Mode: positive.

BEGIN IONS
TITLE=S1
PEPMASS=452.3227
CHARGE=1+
155.071 100 C8H11O3+
435.296 87 C22H43O8+ (NH3 lost)
163.132 71 C8H19O3+
317.199 67
145.123 66 C8H17O2+
452.320 62 precursor
273.169 50
217.108 47 C10H17O5+
255.161 46
89.060 40 C4H9O2+
318.201 28
157.088 27
173.082 24 C8H13O4+
436.299 24
401.169 22
261.134 19
164.140 17
450.255 17
END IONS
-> The ion is C22H46NO8+. Elutes at 6.1 min.

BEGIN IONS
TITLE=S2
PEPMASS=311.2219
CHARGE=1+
293.212 100 C18H29O3+ (H2O lost)
193.124 78 C12H17O2+
125.097 39 C8H13O+
294.213 20
194.126 19
275.201 17 C18H27O2+ (2 H2O lost)
291.196 16
177.125 14
119.083 13
95.048 11 C6H7O+
163.112 10 C11H15O+
211.135 9 C12H19O3+
292.202 9
311.219 9 precursor
151.112 9 C10H15O+
145.098 8
295.224 7
165.092 7 C10H13O2+
END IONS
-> The ion is C18H31O4+. Elutes at 5.9 min.

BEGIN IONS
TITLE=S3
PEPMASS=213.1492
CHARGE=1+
195.139 100 C12H19O2+ (H2O lost)
149.132 57 C11H17+ (CH2O2 + H2O lost)
177.128 38 C12H17O+ (2 H2O lost)
93.069 30 C7H9+
159.117 29 C12H15+ (3 H2O lost)
213.149 29 precursor
135.118 26 C10H15+ (C2H6O3 lost)
81.070 19 C6H9+
123.120 19
95.085 15 C7H11+
131.086 15 C10H11+ (C2H10O3 lost)
107.086 15 C8H11+
167.143 14 C11H19O+ (CH2O2 lost)
150.064 13
203.117 13
97.064 12 C6H9O+
133.101 11 C10H13+ (C2H8O3 lost)
105.037 11
END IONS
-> The ion is C12H21O3+. Elutes at 4.3 min.

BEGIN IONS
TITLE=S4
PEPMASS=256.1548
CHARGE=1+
163.076 100 C10H11O2+ (C3H11NO2 lost)
239.129 43 C13H19O4+ (NH3 lost)
105.033 32 C7H5O+
117.091 20 C6H13O2+
164.077 19
179.002 12
197.083 10 C10H13O4+ (C3H9N lost)
160.990 8
240.131 7
215.021 6
206.087 6
89.886 5
106.038 5
197.011 5
237.183 5
110.070 4
241.150 4
121.067 4
END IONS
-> Likely formula C13H18O4 ([M+NH4]+, ion C13H22NO4+). Likely class: Benzene and substituted derivatives. Elutes at 4.2 min.
Chance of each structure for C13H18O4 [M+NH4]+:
- 0.28 1-(2-hydroxypropoxy)propan-2-yl benzoate, CC(O)COCC(C)OC(=O)c1ccccc1
- 0.09 1-(1-hydroxypropan-2-yloxy)propan-2-yl benzoate, CC(CO)OCC(C)OC(=O)c1ccccc1
- 0.07 2-(2-hydroxypropoxy)propyl benzoate, CC(O)COC(C)COC(=O)c1ccccc1
- 0.03 2-(1-hydroxypropan-2-yloxy)propyl benzoate, CC(CO)OC(C)COC(=O)c1ccccc1
- 0.53 not listed

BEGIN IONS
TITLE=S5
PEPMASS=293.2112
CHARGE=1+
275.201 100 C18H27O2+ (H2O lost)
293.213 47 precursor
276.207 28
149.094 16
119.085 14 C9H11+
133.104 13
123.078 12
251.110 12
205.123 11 C13H17O2+ (C5H12O lost)
107.088 11
95.049 11 C6H7O+
222.118 10
159.118 10 C12H15+
109.100 9
291.215 8
147.116 8 C11H15+
213.116 8
150.103 8
END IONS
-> The ion is C18H29O3+. Elutes at 4.1 min.

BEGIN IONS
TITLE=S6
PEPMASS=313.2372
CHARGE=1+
149.060 100 C9H9O2+
277.215 64 C18H29O2+ (2 H2O lost)
279.230 26
159.116 24 C12H15+
97.065 20 C6H9O+
155.109 20
295.225 18 C18H31O3+ (H2O lost)
109.104 17
123.118 17 C9H15+
149.094 17
157.087 17 C8H13O3+
150.065 16
141.090 16 C8H13O2+
131.086 16 C10H11+
245.070 16
213.044 15
107.087 15 C8H11+
209.157 15
END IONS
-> The ion is C18H33O4+. Elutes at 5.2 min.

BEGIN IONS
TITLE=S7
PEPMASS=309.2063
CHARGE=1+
291.197 100 C18H27O3+ (H2O lost)
165.091 55 C10H13O2+
193.123 48 C12H17O2+
293.212 33
292.202 30
179.107 13 C11H15O2+
171.103 12 C9H15O3+
275.199 10
153.093 9
247.205 8 C17H27O+ (CH2O3 lost)
97.103 7
165.126 7 C11H17O+
194.124 7
99.082 7 C6H11O+
125.097 7 C8H13O+
189.113 7 C9H17O4+
149.097 6 C10H13O+
263.197 6
END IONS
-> The ion is C18H29O4+. Elutes at 5.9 min.

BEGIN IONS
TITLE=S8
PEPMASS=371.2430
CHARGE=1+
371.244 100 precursor
149.060 86 C9H9O2+
125.097 15 C8H13O+
97.100 14 C7H13+
127.112 11 C8H15O+
171.102 11 C9H15O3+
189.113 9 C9H17O4+
227.126 8
315.123 7
105.034 5 C7H5O+
143.106 5 C8H15O2+
228.133 5
369.210 4
83.084 4 C6H11+
353.227 3
111.080 3
369.258 3
233.999 3
END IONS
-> The ion is C20H35O6+. Another ion of the same compound would help confirm this. Elutes at 5.6 min.

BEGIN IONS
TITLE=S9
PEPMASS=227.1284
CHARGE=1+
227.128 100 precursor
163.111 43 C11H15O+ (CH2O2 + H2O lost)
135.116 21 C10H15+ (C2H4O4 lost)
209.152 19
209.116 15 C12H17O3+ (H2O lost)
149.058 14
145.103 10
181.123 8 C11H17O2+ (CH2O2 lost)
95.087 7 C7H11+
109.102 7 C8H13+
107.086 6 C8H11+
173.099 6
211.095 6 C11H15O4+ (CH4 lost)
205.081 5
101.081 5
164.043 5
94.077 4
157.046 4
END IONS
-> The ion is C12H19O4+. Elutes at 3.8 min.

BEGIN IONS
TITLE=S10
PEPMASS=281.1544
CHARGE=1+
281.154 100 precursor
107.049 36 C7H7O+
211.076 35 C14H11O2+ (C5H10 lost)
133.065 25 C9H9O+
187.112 15 C13H15O+ (C6H6O lost)
199.076 11 C13H11O2+ (C6H10 lost)
147.081 11 C10H11O+
225.089 10
171.115 9
213.089 8
197.062 8 C13H9O2+ (C6H12 lost)
123.044 7 C7H7O2+
212.078 7
163.075 7 C10H11O2+
117.069 7 C9H9+
239.108 6 C16H15O2+ (C3H6 lost)
148.086 5
131.086 4 C10H11+
END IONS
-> The ion is C19H21O2+. Elutes at 4.7 min.

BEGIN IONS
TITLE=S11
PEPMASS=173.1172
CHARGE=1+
155.107 100 C9H15O2+ (H2O lost)
156.113 18
137.095 17 C9H13O+ (2 H2O lost)
109.101 12 C8H13+ (CH2O2 + H2O lost)
95.086 11 C7H11+ (C2H6O3 lost)
173.120 11
127.112 7 C8H15O+ (CH2O2 lost)
157.118 5
119.086 5 C9H11+ (3 H2O lost)
105.031 4
79.057 4
110.104 4
99.082 3
149.881 3
99.042 3
155.137 3
END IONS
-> Likely formula C9H16O3 ([M+H]+, ion C9H17O3+). Elutes at 3.8 min.
Chance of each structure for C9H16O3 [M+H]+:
- 0.20 4-oxononanoic acid, CCCCCC(=O)CCC(=O)O
- 0.06 6-(2-hydroxybutyl)oxan-2-one, CCC(O)CC1CCCC(=O)O1
- 0.74 not listed

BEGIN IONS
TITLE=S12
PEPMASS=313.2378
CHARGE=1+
277.217 100 C18H29O2+ (2 H2O lost)
295.225 77 C18H31O3+ (H2O lost)
149.060 68 C9H9O2+
195.137 35 C12H19O2+
295.133 30
109.101 28 C8H13+
296.230 26
173.116 21 C9H17O3+
147.117 17 C11H15+
155.106 16 C9H15O2+
107.088 15
278.220 15
139.111 14 C9H15O+
119.086 14 C9H11+
249.221 13 C17H29O+ (CH2O2 + H2O lost)
189.112 13 C9H17O4+
123.116 13 C9H15+
165.131 12
END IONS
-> The ion is C18H33O4+. Elutes at 4.3 min.

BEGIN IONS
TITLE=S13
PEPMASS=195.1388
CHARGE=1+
195.138 100 precursor
149.133 58 C11H17+ (CH2O2 lost)
81.070 36 C6H9+
133.102 35 C10H13+ (C2H6O2 lost)
93.070 32 C7H9+
135.117 29 C10H15+ (C2H4O2 lost)
107.086 17 C8H11+ (C4H8O2 lost)
159.116 17 C12H15+ (2 H2O lost)
121.100 16 C9H13+ (C3H6O2 lost)
177.128 15 C12H17O+ (H2O lost)
95.086 15 C7H11+
91.055 12 C7H7+
123.116 11 C9H15+ (C3H4O2 lost)
82.073 10
185.099 9
97.067 8
136.122 8
109.101 7 C8H13+ (C4H6O2 lost)
END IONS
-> The ion is C12H19O2+. Co-elutes with S12, which gives this ion as a fragment: possibly formed in the source. Elutes at 4.3 min.

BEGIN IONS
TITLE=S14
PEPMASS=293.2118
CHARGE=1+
275.202 100 C18H27O2+ (H2O lost)
293.212 57 precursor
149.095 15 C10H13O+
277.219 13
223.135 10 C13H19O3+ (C5H10 lost)
257.186 10
107.049 9 C7H7O+
107.086 8 C8H11+
105.069 8 C8H9+
276.206 8
259.208 7
171.105 7
151.114 6
83.086 6 C6H11+
91.056 5
189.114 5
247.201 5
93.070 5 C7H9+
END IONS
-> The ion is C18H29O3+. Likely class: Fatty Acyls. Elutes at 5.0 min.

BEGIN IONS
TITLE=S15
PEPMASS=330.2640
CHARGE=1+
295.228 100 C18H31O3+ (H2O + NH3 lost)
277.218 71 C18H29O2+ (2 H2O + NH3 lost)
155.106 44 C9H15O2+
149.063 38
211.132 38
229.076 31
109.101 30 C8H13+
296.230 30
247.085 28
173.120 26
211.063 21
262.152 21
313.241 19
137.095 18 C9H13O+
95.086 16 C7H11+
109.061 16
179.146 16
278.217 16
END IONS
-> The ion is C18H36NO4+. Elutes at 5.3 min.

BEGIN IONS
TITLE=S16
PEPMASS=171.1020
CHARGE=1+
171.102 100 precursor
111.044 42 C6H7O2+ (C3H8O lost)
107.085 35 C8H11+ (CH2O2 + H2O lost)
99.043 30 C5H7O2+ (C4H8O lost)
125.097 27 C8H13O+ (CH2O2 lost)
93.070 25 C7H9+ (C2H6O3 lost)
101.022 17 C4H5O3+ (C5H10 lost)
153.091 13 C9H13O2+ (H2O lost)
161.073 13
135.079 12 C9H11O+ (2 H2O lost)
85.063 11
119.063 11
94.067 10
81.044 10
81.070 10 C6H9+ (C3H6O3 lost)
84.051 10
105.035 10 C7H5O+ (C2H10O2 lost)
79.053 9 C6H7+ (C3H8O3 lost)
END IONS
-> The ion is C9H15O3+. Elutes at 4.1 min.

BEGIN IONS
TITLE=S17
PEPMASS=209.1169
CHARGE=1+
163.113 100 C11H15O+ (CH2O2 lost)
149.060 64 C9H9O2+ (C3H8O lost)
105.034 43 C7H5O+
135.117 42 C10H15+ (C2H2O3 lost)
209.118 36 precursor
107.048 29 C7H7O+
145.100 20 C11H13+ (CH2O2 + H2O lost)
117.067 19
181.122 19 C11H17O2+ (CO lost)
109.102 16 C8H13+
107.083 16
119.086 16 C9H11+ (C3H6O3 lost)
193.125 16
146.065 14
109.071 14
95.059 13
136.126 13
153.050 13
END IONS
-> The ion is C12H17O3+. Elutes at 3.7 min.

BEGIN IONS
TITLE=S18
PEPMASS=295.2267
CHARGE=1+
277.216 100 C18H29O2+ (H2O lost)
295.227 37 precursor
278.221 27
99.082 25
109.100 24 C8H13+
95.086 16 C7H11+
137.095 14 C9H13O+
151.112 14 C10H15O+
231.212 14 C17H27+ (CH2O2 + H2O lost)
121.101 13 C9H13+
171.102 13 C9H15O3+
145.103 13 C11H13+
211.074 13
177.164 12 C13H21+
279.192 12
219.143 12
277.179 11
81.069 10 C6H9+
END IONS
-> The ion is C18H31O3+. Elutes at 4.8 min.

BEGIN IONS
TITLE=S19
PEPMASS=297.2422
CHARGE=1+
279.232 100 C18H31O2+ (H2O lost)
279.196 20
280.234 17
261.222 13 C18H29O+ (2 H2O lost)
109.099 12
95.086 11 C7H11+
137.133 9 C10H17+
277.217 9
113.096 8 C7H13O+
209.152 8 C13H21O2+ (C5H12O lost)
99.081 8 C6H11O+
123.117 8 C9H15+
81.072 7
297.238 7
135.118 6 C10H15+
189.114 6
251.237 6 C17H31O+ (CH2O2 lost)
295.185 6
END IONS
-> The ion is C18H33O3+. Elutes at 4.9 min.

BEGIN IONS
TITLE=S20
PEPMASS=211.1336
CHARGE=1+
211.134 100 precursor
193.123 33 C12H17O2+ (H2O lost)
149.060 24 C9H9O2+ (C3H10O lost)
175.111 10 C12H15O+ (2 H2O lost)
194.126 6
95.051 6 C6H7O+
105.033 5 C7H5O+
131.085 4 C10H11+ (C2H8O3 lost)
147.116 4 C11H15+ (CH2O2 + H2O lost)
157.101 3 C12H13+ (3 H2O lost)
106.040 3
81.069 3 C6H9+
111.079 3 C7H11O+
119.087 3 C9H11+ (C3H8O3 lost)
195.137 3
201.092 3
165.129 3
170.065 3
END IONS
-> The ion is C12H19O3+. Elutes at 4.5 min.

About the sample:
Organism or sample type: Homo sapiens
MS platform: maXis (Bruker Daltonics maXis series)
Preparation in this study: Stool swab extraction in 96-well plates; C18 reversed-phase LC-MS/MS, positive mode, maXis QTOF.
Material: human stool
Study: High/Low Biomass Swab/Extraction Study - C18-LC-MS/MS - Positive polarity
Keywords: HighBiomass, LowBiomass
MassIVE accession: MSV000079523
